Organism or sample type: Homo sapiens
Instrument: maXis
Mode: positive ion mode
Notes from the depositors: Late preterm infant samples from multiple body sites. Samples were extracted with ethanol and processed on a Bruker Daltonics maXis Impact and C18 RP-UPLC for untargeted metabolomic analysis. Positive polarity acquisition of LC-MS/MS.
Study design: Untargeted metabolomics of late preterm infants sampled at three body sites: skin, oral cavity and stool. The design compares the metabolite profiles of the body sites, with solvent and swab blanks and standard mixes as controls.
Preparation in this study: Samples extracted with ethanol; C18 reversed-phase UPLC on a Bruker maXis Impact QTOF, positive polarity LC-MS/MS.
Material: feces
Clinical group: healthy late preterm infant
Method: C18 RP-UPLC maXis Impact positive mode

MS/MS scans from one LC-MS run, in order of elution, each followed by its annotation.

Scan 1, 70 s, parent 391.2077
116.071 43 C5H10NO2+
164.108 116 C10H14NO+
170.083 58 C8H12NO3+
181.085 46 C10H13O3+
212.127 133 C11H18NO3+
229.158 84 C16H21O+
230.140 999 C11H20NO4+
231.141 71
233.078 513 C8H13N2O6+
234.082 48
248.150 60 C11H22NO5+
307.166 205 C16H23N2O4+ (loss of CH8O4)
337.175 46 C17H25N2O5+ (loss of 3 H2O)
355.186 179 C17H27N2O6+ (loss of 2 H2O)
373.200 45 C17H29N2O7+ (loss of H2O)
Best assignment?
Likely formula C17H30N2O8 ([M+H]+, ion C17H31N2O8+). Confidence 0.98.
Candidates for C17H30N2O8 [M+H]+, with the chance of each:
  CC(C)CC(NCC(=O)C(O)C(O)C(O)CO)C(=O)N1CCCC1C(=O)O (in silico) 0.16
  something else 0.84

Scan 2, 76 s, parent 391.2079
98.095 23
105.033 28
116.070 115 C5H10NO2+
126.057 25
128.107 31
149.021 24
164.109 98 C10H14NO+
170.080 40 C8H12NO3+
194.116 73 C11H16NO2+
212.130 132 C11H18NO3+
229.155 77 C11H21N2O3+
230.139 999 C11H20NO4+
231.141 170
233.077 54 C8H13N2O6+
242.103 27
247.047 31
248.148 88 C11H22NO5+
307.166 214 C16H23N2O4+ (loss of CH8O4)
308.166 37
355.187 314 C17H27N2O6+ (loss of 2 H2O)
356.191 45
373.198 79 C17H29N2O7+ (loss of H2O)
Which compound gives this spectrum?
Likely formula C17H30N2O8 ([M+H]+, ion C17H31N2O8+). Confidence 0.93.
Candidates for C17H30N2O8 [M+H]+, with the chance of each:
  CC(C)CC(NCC(=O)C(O)C(O)C(O)CO)C(=O)N1CCCC1C(=O)O (in silico) 0.17
  CCC(C)C(NCC(=O)C(O)C(O)C(O)CO)C(=O)N1CCCC1C(=O)O (in silico) 0.03
  something else 0.80

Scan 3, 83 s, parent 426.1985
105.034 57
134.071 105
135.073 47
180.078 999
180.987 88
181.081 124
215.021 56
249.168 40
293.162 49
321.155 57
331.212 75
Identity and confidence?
No confident match or formula.

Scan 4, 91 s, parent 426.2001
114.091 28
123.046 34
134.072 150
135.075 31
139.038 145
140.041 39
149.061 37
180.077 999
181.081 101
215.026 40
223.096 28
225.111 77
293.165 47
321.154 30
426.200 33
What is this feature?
Unknown.

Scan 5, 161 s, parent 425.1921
114.054 49 C5H8NO2+
116.070 186 C5H10NO2+
120.080 159 C8H10N+
132.081 63 C9H10N+
144.080 54 C10H10N+
162.091 59 C10H12NO+
198.092 128 C13H12NO+
202.086 51 C12H12NO2+
228.102 81 C14H14NO2+
230.119 46 C14H16NO2+
242.102 51 C11H16NO5+
246.112 155 C14H16NO3+
247.120 49
263.140 84 C14H19N2O3+
264.123 999 C14H18NO4+
265.127 137
341.150 435 C19H21N2O4+ (loss of CH8O4)
342.151 88
371.162 45 C20H23N2O5+ (loss of 3 H2O)
389.171 409 C20H25N2O6+ (loss of 2 H2O)
390.174 99
407.179 55 C20H27N2O7+ (loss of H2O)
Best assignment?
Likely formula C20H28N2O8 ([M+H]+, ion C20H29N2O8+). Confidence 0.99.
Candidates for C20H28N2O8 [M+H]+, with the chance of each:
  O=C(CNC(Cc1ccccc1)C(=O)N1CCCC1C(=O)O)C(O)C(O)C(O)CO (in silico) 0.19
  O=C(O)C1CCCN1C(=O)C(Cc1ccccc1)NCC1(O)OC(CO)C(O)C1O (in silico) 0.04
  something else 0.77

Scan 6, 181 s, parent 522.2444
198.092 144 C13H12NO+
210.093 155 C14H12NO+
213.123 788 C10H17N2O3+
217.133 109 C13H17N2O+
228.102 230 C14H14NO2+
231.053 134
246.110 266
264.123 756 C14H18NO4+
265.132 186 C17H17N2O+
282.134 168 C14H20NO5+
295.142 174
325.158 213
326.157 118
337.105 530 C15H17N2O7+
343.166 999
344.167 220
371.164 130
438.201 321 C24H28N3O5+ (loss of CH8O4)
439.204 118
468.210 220 C25H30N3O6+ (loss of 3 H2O)
486.221 335 C25H32N3O7+ (loss of 2 H2O)
487.225 167
What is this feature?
Likely formula C25H35N3O9 ([M+H]+, ion C25H36N3O9+). Confidence 0.91.
Candidates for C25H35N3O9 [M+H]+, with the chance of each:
  O=C(CNC(Cc1ccccc1)C(=O)N1CCCC1C(=O)N1CCCC1C(=O)O)C(O)C(O)C(O)CO (in silico) 0.14
  O=C(O)C1CCCN1C(=O)C1CCCN1C(=O)C(Cc1ccccc1)NCC1(O)OC(CO)C(O)C1O (in silico) 0.04
  something else 0.82

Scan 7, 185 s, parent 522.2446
120.080 92 C8H10N+
198.090 135 C13H12NO+
210.091 132 C14H12NO+
213.124 999 C10H17N2O3+
228.103 144 C14H14NO2+
229.110 91
235.087 104 C15H11N2O+
246.112 312 C14H16NO3+
264.123 694 C14H18NO4+
265.127 112
282.136 199
295.145 332 C18H19N2O2+
325.156 154
343.165 907 C19H23N2O4+
344.167 213
359.171 94 C17H27O8+
371.159 121 C20H23N2O5+
438.199 284
468.215 116 C25H30N3O6+ (loss of 3 H2O)
469.217 89 C22H33N2O9+ (loss of C3H3N)
486.223 507 C25H32N3O7+ (loss of 2 H2O)
487.222 179
Best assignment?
Likely formula C25H35N3O9 ([M+H]+, ion C25H36N3O9+). Confidence 0.92.
Candidates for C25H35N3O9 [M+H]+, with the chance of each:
  O=C(CNC(Cc1ccccc1)C(=O)N1CCCC1C(=O)N1CCCC1C(=O)O)C(O)C(O)C(O)CO (in silico) 0.14
  O=C(O)C1CCCN1C(=O)C1CCCN1C(=O)C(Cc1ccccc1)NCC1(O)OC(CO)C(O)C1O (in silico) 0.04
  something else 0.82

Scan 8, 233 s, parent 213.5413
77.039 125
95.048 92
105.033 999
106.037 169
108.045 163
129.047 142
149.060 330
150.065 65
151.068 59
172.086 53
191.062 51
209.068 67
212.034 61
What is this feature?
Unassigned.

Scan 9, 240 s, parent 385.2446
70.066 87 C4H8N+
71.050 63 C4H7O+
112.087 142 C5H10N3+
116.071 501 C5H10NO2+
130.096 158 C5H12N3O+
133.101 66 C10H13+
140.080 126 C6H10N3O+
141.061 95
147.117 212 C11H15+
158.091 364 C6H12N3O2+
165.129 93 C11H17O+
175.119 936 C6H15N4O2+
176.121 134
193.121 93 C12H17O2+
210.146 84 C7H20N3O4+
261.102 93
262.179 98
308.186 140 C17H26NO4+ (loss of CH7N3O)
326.196 128 C17H28NO5+ (loss of CH5N3)
350.205 85 C18H28N3O4+ (loss of H2O + NH3)
383.205 105
385.244 999 C18H33N4O5+ precursor
Identity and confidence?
Likely formula C18H32N4O5 ([M+H]+, ion C18H33N4O5+). Confidence 0.96.

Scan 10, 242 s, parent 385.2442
70.065 129 C4H8N+
112.086 254 C5H10N3+
115.084 59
116.070 305 C5H10NO2+
130.097 114 C5H12N3O+
133.101 61 C10H13+
147.117 67 C11H15+
158.093 478 C6H12N3O2+
159.094 35
165.126 45 C11H17O+
175.119 896 C6H15N4O2+
176.121 67
193.123 110 C12H17O2+
210.148 53 C12H20NO2+
262.181 63 C16H24NO2+
264.198 35
307.202 59 C17H27N2O3+ (loss of CH6N2O2)
308.184 105 C17H26NO4+ (loss of CH7N3O)
326.192 43
350.207 73 C18H28N3O4+ (loss of H2O + NH3)
367.234 40 C18H31N4O4+ (loss of H2O)
385.245 999 C18H33N4O5+ precursor
Which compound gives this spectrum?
Likely formula C18H32N4O5 ([M+H]+, ion C18H33N4O5+). Confidence 0.98.

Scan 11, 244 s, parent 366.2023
83.058 23
93.045 29 C5H5N2+
95.060 48 C5H7N2+
105.035 25
110.071 999 C5H8N3+
111.074 56
147.116 121
148.119 22
156.076 359 C6H10N3O2+
157.078 37
175.112 26
302.186 229
303.193 28
304.203 27
320.195 35 C17H26N3O3+ (loss of CH2O2)
348.191 56 C18H26N3O4+ (loss of H2O)
366.201 51 C18H28N3O5+ precursor
What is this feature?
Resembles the [M+H]+ spectrum of a known compound (CCCCCCCCCC(=O)N=C(Cc1c[nH]cn1)C(=O)O, m/z 308.1969); the precursor differs by +C2H2O2. So [M+H]+ of C18H27N3O5. The formula is firmer than the structure.

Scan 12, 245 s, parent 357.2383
84.081 999 C5H10N+
85.085 90
105.033 209 C7H5O+
105.069 78 C8H9+
129.102 574 C6H13N2O+
130.085 867 C6H12NO2+
131.089 58
133.101 112 C10H13+
147.116 643 C11H15+
163.075 273 C10H11O2+
165.127 143 C11H17O+
175.113 75 C12H15O+
193.122 154 C12H17O2+
275.212 58 C17H27N2O+ (loss of CH6O4)
276.193 65
293.223 60 C17H29N2O2+ (loss of CH2O2 + H2O)
303.204 60
321.217 401 C18H29N2O3+ (loss of 2 H2O)
322.220 69
339.229 56 C18H31N2O4+ (loss of H2O)
355.280 78
357.237 194 C18H33N2O5+ precursor
Which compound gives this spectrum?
Tentative composition C18H33N2O5+. Confidence 0.74.

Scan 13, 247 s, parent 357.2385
84.080 999 C5H10N+
85.084 44
91.055 51
93.069 47 C7H9+
95.050 42
105.034 146
105.069 55
129.102 467 C6H13N2O+
130.086 436 C6H12NO2+
131.088 40
133.102 68
147.115 372 C11H15+
148.117 53
155.080 47
163.074 109
165.127 52
175.112 38
193.120 60 C7H17N2O4+
275.209 41
303.204 40
321.218 167 C18H29N2O3+ (loss of 2 H2O)
357.237 120 C18H33N2O5+ precursor
Which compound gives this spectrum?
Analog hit: FA 10:1 amide of lysine | [M+H]+ | delta +58.0055 | +C2H2O2. So [M+H]+ of C18H32N2O5. The scaffold is a hypothesis.

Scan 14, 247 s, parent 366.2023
83.061 30 C4H7N2+
93.044 36 C5H5N2+
95.060 46 C5H7N2+
110.071 999 C5H8N3+
111.074 52
133.103 24
147.116 64
156.077 455 C6H10N3O2+
193.122 22 C12H17O2+
302.186 265
303.190 50
320.199 27 C17H26N3O3+ (loss of CH2O2)
348.191 73 C18H26N3O4+ (loss of H2O)
366.197 51
Identity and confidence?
Level 3: related to the [M+H]+ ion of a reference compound, CCCCCCCCCC(=O)N=C(Cc1c[nH]cn1)C(=O)O, with +C2H2O2 (+58.0055 Da). So [M+H]+ of C18H27N3O5. The scaffold is a hypothesis.

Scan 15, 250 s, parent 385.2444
70.065 188 C4H8N+
95.059 58 C5H7N2+
112.087 235 C5H10N3+
115.087 140 C5H11N2O+
116.071 360 C5H10NO2+
130.097 166 C5H12N3O+
133.101 75 C10H13+
140.081 59 C6H10N3O+
147.116 165 C11H15+
158.093 321 C6H12N3O2+
165.127 61 C11H17O+
175.119 999 C6H15N4O2+
176.119 72 C10H14N3+
193.122 219 C12H17O2+
210.149 159 C12H20NO2+
262.181 139 C16H24NO2+
307.201 97
308.186 173 C17H26NO4+ (loss of CH7N3O)
322.211 51 C17H28N3O3+ (loss of CH5NO2)
350.205 87 C18H28N3O4+ (loss of H2O + NH3)
367.233 51 C18H31N4O4+ (loss of H2O)
385.245 923 C18H33N4O5+ precursor
What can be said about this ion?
Likely formula C18H32N4O5 ([M+H]+, ion C18H33N4O5+). Class: Carboxylic acids and derivatives. Confidence 0.98.

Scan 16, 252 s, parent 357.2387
84.081 999 C5H10N+
85.083 55
105.034 36
105.069 41
109.064 31
129.102 112 C6H13N2O+
130.086 912 C6H12NO2+
131.089 61
133.101 117
137.060 47 C8H9O2+
147.115 329 C11H15+
163.075 43
165.127 51
193.123 106 C12H17O2+
248.201 49
275.212 134
276.196 37
293.222 175
294.214 31
321.217 70
339.226 49
357.239 103 C18H33N2O5+ precursor
Best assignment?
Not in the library, but it fragments like FA 11:1 amide of lysine offset by +43.9898 = +CO2. Formula C18H32N2O5, [M+H]+. Probably a carboxyl group added; the site is not known. Treat the relationship as a lead only.

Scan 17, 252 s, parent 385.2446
70.066 99 C4H8N+
112.087 199 C5H10N3+
114.103 64 C5H12N3+
115.087 97 C5H11N2O+
116.070 262 C5H10NO2+
130.098 161 C5H12N3O+
133.097 49 C5H13N2O2+
140.080 50 C6H10N3O+
147.116 124 C11H15+
158.093 285 C6H12N3O2+
165.128 49 C11H17O+
175.119 996 C6H15N4O2+
176.123 54
193.122 197 C12H17O2+
210.150 145 C12H20NO2+
247.086 56
262.180 99 C16H24NO2+
307.199 65 C12H27N4O5+ (loss of C6H6)
308.185 200 C17H26NO4+ (loss of CH7N3O)
322.214 44 C17H28N3O3+ (loss of CH5NO2)
350.206 81 C18H28N3O4+ (loss of H2O + NH3)
385.244 999 C18H33N4O5+ precursor
What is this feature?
Likely formula C18H32N4O5 ([M+H]+, ion C18H33N4O5+). Class: Carboxylic acids and derivatives. Confidence 0.98.

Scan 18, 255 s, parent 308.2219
81.072 12
105.032 15
122.060 49 C7H8NO+
123.067 12
136.075 31 C8H10NO+
137.080 22
150.091 13
178.122 22
179.133 54
192.139 25 C12H18NO+
206.154 14
234.182 14
262.217 76 C17H28NO+ (loss of CH2O2)
263.217 15
271.090 16
290.211 565 C18H28NO2+ (loss of H2O)
291.214 108
292.217 15
308.222 999 C18H30NO3+ precursor
Identity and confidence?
Likely formula C18H29NO3 ([M+H]+, ion C18H30NO3+). Confidence 1.00.

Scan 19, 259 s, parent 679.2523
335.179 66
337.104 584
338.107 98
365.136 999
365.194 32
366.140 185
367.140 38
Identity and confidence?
Unassigned.

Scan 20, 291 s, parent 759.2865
227.126 82
297.124 348 C17H17N2O3+
298.126 53
299.139 83 C17H19N2O3+
337.104 47
415.225 53
445.221 73
449.243 61
471.125 54
471.191 308
472.185 64
473.152 124
583.196 100
583.254 999
584.208 67
584.259 346
585.265 108
625.272 49
741.279 176 C39H41N4O11+ (loss of H2O)
742.273 51
759.288 651 C39H43N4O12+ precursor
What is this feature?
Likely formula C39H42N4O12 ([M+H]+, ion C39H43N4O12+). Confidence 0.92.

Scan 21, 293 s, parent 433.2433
81.071 24
83.086 76 C6H11+
97.101 193 C7H13+
98.106 21
107.086 75 C8H11+
125.096 472 C8H13O+
126.099 59
135.080 71 C9H11O+
143.107 36
153.091 76 C9H13O2+
171.101 263 C9H15O3+
172.105 23
189.112 433 C9H17O4+
190.115 34
227.128 999 C12H19O4+
228.131 134
245.139 500 C12H21O5+
246.143 69
397.220 111 C21H33O7+ (loss of 2 H2O)
398.225 27
415.232 175 C21H35O8+ (loss of H2O)
416.236 25
What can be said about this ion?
Tentative composition C21H37O9+.

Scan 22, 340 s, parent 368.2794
81.072 87 C6H9+
85.028 999 C4H5O2+
86.035 55
91.052 42
93.070 43 C7H9+
95.085 104 C7H11+
107.086 69 C8H11+
109.099 54 C8H13+
110.070 76
119.084 39
123.083 60
123.118 63 C9H15+
133.102 54 C10H13+
144.101 174 C7H14NO2+
145.104 47
147.116 45 C11H15+
156.077 91
189.162 127 C14H21+
301.171 51
309.209 39
366.138 118
368.280 543 C21H38NO4+ precursor
Annotation?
acylcarnitine; CAR 14:2; C21H37NO4; [M+H]+.

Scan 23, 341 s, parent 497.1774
129.050 11
215.020 12
233.078 354
234.083 50
235.081 12
277.065 19 C12H14NaO6+
285.063 14
305.097 32 C14H18NaO6+
381.097 271 C19H18NaO7+
382.098 83
495.250 15
497.177 999 C25H30NaO9+ precursor
What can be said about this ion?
Likely formula C25H30O9 ([M+Na]+, ion C25H30NaO9+). Confidence 0.92.

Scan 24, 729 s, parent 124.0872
62.930 39
81.055 24
83.061 257 C4H7N2+ (loss of C2H3N)
106.065 27
107.061 146 C6H7N2+ (loss of NH3)
108.058 26
122.099 27
124.087 999 C6H10N3+ precursor
Best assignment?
The ion is C6H10N3+. Confidence 1.00.
